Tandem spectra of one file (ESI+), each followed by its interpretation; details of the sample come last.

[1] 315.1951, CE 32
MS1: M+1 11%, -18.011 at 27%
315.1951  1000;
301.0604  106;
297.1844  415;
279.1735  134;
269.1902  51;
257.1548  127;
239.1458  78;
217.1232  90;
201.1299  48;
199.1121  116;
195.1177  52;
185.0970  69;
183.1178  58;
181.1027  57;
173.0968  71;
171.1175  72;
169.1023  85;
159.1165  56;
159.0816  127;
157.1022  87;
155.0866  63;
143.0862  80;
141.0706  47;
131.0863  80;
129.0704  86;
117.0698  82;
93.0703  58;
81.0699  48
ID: Composition C20H27O3+; not identified further. Confidence 1.00. Elutes at 672 s.
Structure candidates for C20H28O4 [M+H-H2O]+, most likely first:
  PGB3 (LMFA03010141), CCC=CCC(O)C=CC1=C(CC=CCCCC(=O)O)C(=O)CC1 0.15
  something else 0.85

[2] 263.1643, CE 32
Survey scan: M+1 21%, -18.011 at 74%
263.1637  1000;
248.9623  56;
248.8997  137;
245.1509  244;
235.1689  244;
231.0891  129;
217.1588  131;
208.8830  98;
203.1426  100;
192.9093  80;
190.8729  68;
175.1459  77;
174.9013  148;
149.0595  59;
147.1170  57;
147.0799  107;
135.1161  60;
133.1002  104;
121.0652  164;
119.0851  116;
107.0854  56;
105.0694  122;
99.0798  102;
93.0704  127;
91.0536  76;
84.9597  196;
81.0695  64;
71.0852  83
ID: Composition C16H23O3+; not identified further. Confidence 1.00. Elutes at 672 s.

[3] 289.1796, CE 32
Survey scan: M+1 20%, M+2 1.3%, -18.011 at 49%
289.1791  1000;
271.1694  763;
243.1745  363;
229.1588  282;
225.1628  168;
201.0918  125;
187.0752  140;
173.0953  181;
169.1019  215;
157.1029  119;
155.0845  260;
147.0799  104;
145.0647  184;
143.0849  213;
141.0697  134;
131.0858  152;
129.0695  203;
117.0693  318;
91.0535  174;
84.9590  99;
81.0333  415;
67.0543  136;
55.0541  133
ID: Assigned ions: 271.1694 C18H23O2+, 243.1745 C17H23O+, 81.0333 C5H5O+. Composition C18H25O3+; not identified further. Confidence 0.99. Elutes at 673 s.

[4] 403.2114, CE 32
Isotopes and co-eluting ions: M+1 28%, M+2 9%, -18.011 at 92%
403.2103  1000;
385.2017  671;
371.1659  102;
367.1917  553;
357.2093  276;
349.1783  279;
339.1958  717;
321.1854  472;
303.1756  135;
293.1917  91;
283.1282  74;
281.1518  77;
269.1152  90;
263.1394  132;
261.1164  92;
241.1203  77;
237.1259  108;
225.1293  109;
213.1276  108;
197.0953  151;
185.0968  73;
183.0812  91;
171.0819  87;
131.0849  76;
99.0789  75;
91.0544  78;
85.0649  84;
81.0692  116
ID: Composition C23H31O6+; not identified further. Confidence 0.99. Elutes at 673 s.

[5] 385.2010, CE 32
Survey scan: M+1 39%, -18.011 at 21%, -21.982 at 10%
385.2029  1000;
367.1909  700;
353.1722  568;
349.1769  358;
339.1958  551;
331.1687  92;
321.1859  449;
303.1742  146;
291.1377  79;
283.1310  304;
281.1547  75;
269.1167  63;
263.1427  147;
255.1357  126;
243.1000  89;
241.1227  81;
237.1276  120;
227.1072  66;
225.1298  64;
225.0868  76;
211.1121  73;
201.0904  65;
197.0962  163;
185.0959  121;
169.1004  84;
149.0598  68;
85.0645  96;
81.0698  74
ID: Peaks explained: 367.1909 C23H27O4+, 339.1958 C22H27O3+, 321.1859 C22H25O2+. Composition C23H29O5+; not identified further. Confidence 0.99. Elutes at 673 s.

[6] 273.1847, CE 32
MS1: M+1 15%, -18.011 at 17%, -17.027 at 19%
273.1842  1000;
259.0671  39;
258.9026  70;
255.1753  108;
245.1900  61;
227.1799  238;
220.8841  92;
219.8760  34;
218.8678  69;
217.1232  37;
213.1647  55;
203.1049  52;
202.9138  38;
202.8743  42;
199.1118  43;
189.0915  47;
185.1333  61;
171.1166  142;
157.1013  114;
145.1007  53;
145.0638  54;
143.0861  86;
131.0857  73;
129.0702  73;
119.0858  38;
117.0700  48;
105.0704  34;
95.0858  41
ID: Composition C18H25O2+; not identified further. Confidence 1.00. Elutes at 673 s.

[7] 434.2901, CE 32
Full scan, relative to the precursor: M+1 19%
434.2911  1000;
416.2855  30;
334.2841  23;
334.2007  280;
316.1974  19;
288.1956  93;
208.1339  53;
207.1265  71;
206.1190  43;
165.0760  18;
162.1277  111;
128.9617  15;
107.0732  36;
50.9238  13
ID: Fragment formulas: 334.2007 C19H28NO4+, 288.1956 C18H26NO2+, 208.1339 C12H18NO2+, 165.0760 C6H13O5+, 162.1277 C11H16N+. Composition C25H40NO5+; not identified further. Confidence 0.98. Elutes at 674 s.

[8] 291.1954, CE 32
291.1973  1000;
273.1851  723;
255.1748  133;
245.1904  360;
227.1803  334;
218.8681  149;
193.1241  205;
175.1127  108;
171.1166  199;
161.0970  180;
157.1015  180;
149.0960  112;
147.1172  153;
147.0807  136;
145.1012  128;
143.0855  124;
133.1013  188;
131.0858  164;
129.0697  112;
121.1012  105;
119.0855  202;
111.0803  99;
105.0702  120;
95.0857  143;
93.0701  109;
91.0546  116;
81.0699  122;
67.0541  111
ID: Composition C18H27O3+; not identified further. Confidence 0.99. Elutes at 674 s.
Structure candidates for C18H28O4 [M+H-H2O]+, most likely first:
  CCCCCC(O)C=CC1C(=O)C=CC1CCCCC(=O)O 0.07
  CCCCCC1C(=O)C=CC1C=CC(O)CCCCC(=O)O 0.04
  something else 0.89

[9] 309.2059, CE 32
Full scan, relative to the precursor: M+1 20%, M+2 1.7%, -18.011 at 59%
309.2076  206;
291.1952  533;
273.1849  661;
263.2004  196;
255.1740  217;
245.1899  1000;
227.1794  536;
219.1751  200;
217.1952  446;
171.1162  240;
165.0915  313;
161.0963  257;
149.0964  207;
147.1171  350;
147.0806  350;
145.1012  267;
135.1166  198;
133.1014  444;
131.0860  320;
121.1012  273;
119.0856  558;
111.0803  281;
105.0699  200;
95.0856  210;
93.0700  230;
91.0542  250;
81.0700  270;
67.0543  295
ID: Fragments: 273.1849 C18H25O2+, 245.1899 C17H25O+. Composition C18H29O4+; not identified further. Confidence 0.99. Elutes at 674 s.

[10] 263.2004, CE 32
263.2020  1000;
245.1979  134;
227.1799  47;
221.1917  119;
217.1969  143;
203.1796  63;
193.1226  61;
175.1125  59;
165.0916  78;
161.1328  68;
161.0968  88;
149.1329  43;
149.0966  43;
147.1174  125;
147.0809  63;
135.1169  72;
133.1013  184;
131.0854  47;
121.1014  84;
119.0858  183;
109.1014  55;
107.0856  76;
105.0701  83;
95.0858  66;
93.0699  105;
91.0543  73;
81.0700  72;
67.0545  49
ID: Composition C17H27O2+; not identified further. May be an in-source fragment. Confidence 1.00. Elutes at 675 s.

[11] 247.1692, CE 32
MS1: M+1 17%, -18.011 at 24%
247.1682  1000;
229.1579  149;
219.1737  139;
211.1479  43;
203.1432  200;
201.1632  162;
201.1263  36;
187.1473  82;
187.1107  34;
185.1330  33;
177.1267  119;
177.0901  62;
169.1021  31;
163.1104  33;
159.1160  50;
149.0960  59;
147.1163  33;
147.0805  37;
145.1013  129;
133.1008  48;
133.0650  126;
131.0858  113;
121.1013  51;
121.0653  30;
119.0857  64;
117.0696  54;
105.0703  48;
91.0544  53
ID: Composition C16H23O2+; not identified further. Confidence 1.00. Elutes at 676 s.

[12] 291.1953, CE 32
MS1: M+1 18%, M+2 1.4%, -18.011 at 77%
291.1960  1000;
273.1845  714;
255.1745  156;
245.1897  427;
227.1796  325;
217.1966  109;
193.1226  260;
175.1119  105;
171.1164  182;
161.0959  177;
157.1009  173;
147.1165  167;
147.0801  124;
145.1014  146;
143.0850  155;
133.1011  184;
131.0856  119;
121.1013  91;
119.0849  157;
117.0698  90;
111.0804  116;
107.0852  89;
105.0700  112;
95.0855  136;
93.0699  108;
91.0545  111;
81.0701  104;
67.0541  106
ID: Composition C18H27O3+; not identified further. Confidence 1.00. Elutes at 677 s.

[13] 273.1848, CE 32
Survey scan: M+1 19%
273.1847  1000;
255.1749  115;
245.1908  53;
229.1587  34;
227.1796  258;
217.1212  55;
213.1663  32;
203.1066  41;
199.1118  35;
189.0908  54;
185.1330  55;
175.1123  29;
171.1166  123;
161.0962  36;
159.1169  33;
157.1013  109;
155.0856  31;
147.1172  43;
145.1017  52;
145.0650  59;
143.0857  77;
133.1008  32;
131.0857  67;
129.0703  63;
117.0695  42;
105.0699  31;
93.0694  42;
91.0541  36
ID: Composition C18H25O2+; not identified further. Confidence 0.98. Elutes at 677 s.

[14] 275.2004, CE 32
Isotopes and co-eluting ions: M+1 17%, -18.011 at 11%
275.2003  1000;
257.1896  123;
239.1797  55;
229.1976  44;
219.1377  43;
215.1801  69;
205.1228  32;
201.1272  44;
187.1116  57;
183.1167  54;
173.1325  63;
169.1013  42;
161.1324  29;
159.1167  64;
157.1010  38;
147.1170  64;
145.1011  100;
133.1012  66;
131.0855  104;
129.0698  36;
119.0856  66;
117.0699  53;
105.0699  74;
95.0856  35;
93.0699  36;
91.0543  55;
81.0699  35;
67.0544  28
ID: Composition C18H27O2+; not identified further. Confidence 1.00. Elutes at 677 s.

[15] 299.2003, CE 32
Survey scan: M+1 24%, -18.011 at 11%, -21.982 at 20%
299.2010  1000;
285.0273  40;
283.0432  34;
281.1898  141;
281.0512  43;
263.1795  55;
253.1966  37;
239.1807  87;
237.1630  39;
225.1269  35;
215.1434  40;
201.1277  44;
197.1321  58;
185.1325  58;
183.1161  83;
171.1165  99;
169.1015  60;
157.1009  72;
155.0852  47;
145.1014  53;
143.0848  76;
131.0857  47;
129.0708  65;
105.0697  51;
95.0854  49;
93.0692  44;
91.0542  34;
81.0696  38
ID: Main product ions: 281.1898 C20H25O+, 171.1165 C13H15+. Composition C20H27O2+; not identified further. Confidence 1.00. Elutes at 678 s.
Structure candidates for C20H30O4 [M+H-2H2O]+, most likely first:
  Prostaglandin J2, CCCCCC(O)C=CC1C(=O)C=CC1CC=CCCCC(=O)O 0.12
  something else 0.88

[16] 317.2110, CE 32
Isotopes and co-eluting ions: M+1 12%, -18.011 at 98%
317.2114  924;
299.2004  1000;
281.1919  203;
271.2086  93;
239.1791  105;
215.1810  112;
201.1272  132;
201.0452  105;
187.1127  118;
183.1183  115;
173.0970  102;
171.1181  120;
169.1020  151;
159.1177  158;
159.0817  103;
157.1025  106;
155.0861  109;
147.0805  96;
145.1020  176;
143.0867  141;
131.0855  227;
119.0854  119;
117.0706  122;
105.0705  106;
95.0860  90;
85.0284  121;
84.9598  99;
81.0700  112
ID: Composition C20H29O3+; not identified further. Confidence 1.00. Elutes at 680 s.
Structure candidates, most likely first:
  Prostaglandin E2, CCCCCC(O)C=CC1C(O)CC(=O)C1CC=CCCCC(=O)O as [M+H-2H2O]+ 0.35
  CCCCC=CC=CC1C(=O)CC(O)C1CC=CCCCC(=O)O as [M+H-H2O]+ 0.14
  Prostaglandin J2, CCCCCC(O)C=CC1C(=O)C=CC1CC=CCCCC(=O)O as [M+H-H2O]+ 0.12
  CCCCCC(O)C=CC1C(=O)CC2OC(=O)CCCC=CCC21 as [M+H-H2O]+ 0.09
  something else 0.30

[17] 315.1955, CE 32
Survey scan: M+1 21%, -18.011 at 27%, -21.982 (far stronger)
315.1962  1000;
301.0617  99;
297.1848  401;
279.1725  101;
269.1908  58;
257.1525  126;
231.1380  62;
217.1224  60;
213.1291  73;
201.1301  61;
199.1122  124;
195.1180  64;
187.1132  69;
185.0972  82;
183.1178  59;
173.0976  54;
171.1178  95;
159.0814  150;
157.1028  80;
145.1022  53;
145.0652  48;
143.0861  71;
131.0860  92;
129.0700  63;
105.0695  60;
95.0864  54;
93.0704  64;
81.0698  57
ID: Main product ions: 297.1848 C20H25O2+, 199.1122 C14H15O+, 159.0814 C11H11O+. Composition C20H27O3+; not identified further. Confidence 1.00. Elutes at 681 s.
Structure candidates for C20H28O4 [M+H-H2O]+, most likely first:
  PGB3 (LMFA03010141), CCC=CCC(O)C=CC1=C(CC=CCCCC(=O)O)C(=O)CC1 0.15
  something else 0.85

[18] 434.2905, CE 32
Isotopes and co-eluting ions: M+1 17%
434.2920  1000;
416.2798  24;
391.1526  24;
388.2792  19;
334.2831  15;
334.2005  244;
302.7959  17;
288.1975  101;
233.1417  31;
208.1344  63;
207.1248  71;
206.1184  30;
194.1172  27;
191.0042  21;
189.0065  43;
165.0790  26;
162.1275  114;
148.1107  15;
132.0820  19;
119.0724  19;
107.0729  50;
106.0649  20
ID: Peaks explained: 416.2798 C25H38NO4+, 334.2005 C19H28NO4+, 208.1344 C12H18NO2+, 206.1184 C12H16NO2+, 194.1172 C11H16NO2+, 162.1275 C11H16N+. Composition C25H40NO5+; not identified further. Confidence 0.98. Elutes at 681 s.

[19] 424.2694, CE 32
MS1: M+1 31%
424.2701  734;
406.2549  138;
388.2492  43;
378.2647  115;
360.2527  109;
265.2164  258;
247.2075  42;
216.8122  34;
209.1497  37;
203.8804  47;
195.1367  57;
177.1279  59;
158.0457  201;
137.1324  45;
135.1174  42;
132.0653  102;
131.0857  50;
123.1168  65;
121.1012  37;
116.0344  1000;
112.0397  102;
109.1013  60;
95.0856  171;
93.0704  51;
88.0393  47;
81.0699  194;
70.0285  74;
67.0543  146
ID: Composition C23H38NO6+; not identified further. Confidence 0.93. Elutes at 681 s.

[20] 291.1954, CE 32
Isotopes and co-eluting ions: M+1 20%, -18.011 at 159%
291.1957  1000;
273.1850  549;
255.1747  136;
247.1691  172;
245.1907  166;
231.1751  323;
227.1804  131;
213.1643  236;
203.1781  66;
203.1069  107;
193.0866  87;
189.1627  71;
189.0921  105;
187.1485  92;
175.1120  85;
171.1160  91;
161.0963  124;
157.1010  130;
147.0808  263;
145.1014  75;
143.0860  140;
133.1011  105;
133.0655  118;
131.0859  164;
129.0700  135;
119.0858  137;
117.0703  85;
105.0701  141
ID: Peaks explained: 273.1850 C18H25O2+, 247.1691 C16H23O2+, 245.1907 C17H25O+, 231.1751 C16H23O+, 213.1643 C16H21+, 147.0808 C10H11O+. Composition C18H27O3+; not identified further. Confidence 1.00. Elutes at 682 s.

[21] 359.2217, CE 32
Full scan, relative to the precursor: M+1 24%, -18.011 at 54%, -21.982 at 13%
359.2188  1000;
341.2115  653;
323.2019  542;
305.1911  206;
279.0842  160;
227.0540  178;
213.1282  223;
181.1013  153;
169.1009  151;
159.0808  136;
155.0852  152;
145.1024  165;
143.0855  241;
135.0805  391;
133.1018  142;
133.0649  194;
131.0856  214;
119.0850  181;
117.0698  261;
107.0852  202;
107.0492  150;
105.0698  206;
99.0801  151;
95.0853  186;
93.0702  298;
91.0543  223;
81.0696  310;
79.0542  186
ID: No confident match or formula. Elutes at 682 s.

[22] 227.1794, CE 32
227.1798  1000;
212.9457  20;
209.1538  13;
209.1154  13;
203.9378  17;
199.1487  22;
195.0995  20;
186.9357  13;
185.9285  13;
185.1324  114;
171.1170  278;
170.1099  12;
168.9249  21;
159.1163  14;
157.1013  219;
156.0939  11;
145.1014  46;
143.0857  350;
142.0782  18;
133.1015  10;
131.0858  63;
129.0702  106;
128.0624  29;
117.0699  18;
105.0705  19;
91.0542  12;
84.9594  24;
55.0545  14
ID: Composition C17H23+; not identified further. Confidence 1.00. Elutes at 682 s.
Structure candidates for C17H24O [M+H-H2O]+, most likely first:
  1,1,4a,6-tetramethyl-3,4,9,9a-tetrahydro-2H-fluoren-9-ol, Cc1ccc2c(c1)C1(C)CCCC(C)(C)C1C2O 0.12
  1,4a,7-trimethyl-2,3,4,9,10,10a-hexahydrophenanthren-1-ol, Cc1ccc2c(c1)CCC1C(C)(O)CCCC21C 0.04
  1,4a,6-trimethyl-2,3,4,9,10,10a-hexahydrophenanthren-1-ol, Cc1ccc2c(c1)C1(C)CCCC(C)(O)C1CC2 0.04
  Cc1ccc2c(c1)CCC(C)(O)CCC1(C)CC21 0.03
  1,1,4a,9-tetramethyl-2,3,4,9a-tetrahydrofluoren-9-ol, CC1(C)CCCC2(C)c3ccccc3C(C)(O)C12 0.03
  something else 0.74

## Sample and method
MS platform: Thermo Q Exactive HF-X Orbitrap
Study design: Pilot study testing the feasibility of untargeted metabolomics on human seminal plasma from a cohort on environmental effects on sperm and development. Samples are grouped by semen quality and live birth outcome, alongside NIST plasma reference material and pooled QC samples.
Run type: pooled QC
Sample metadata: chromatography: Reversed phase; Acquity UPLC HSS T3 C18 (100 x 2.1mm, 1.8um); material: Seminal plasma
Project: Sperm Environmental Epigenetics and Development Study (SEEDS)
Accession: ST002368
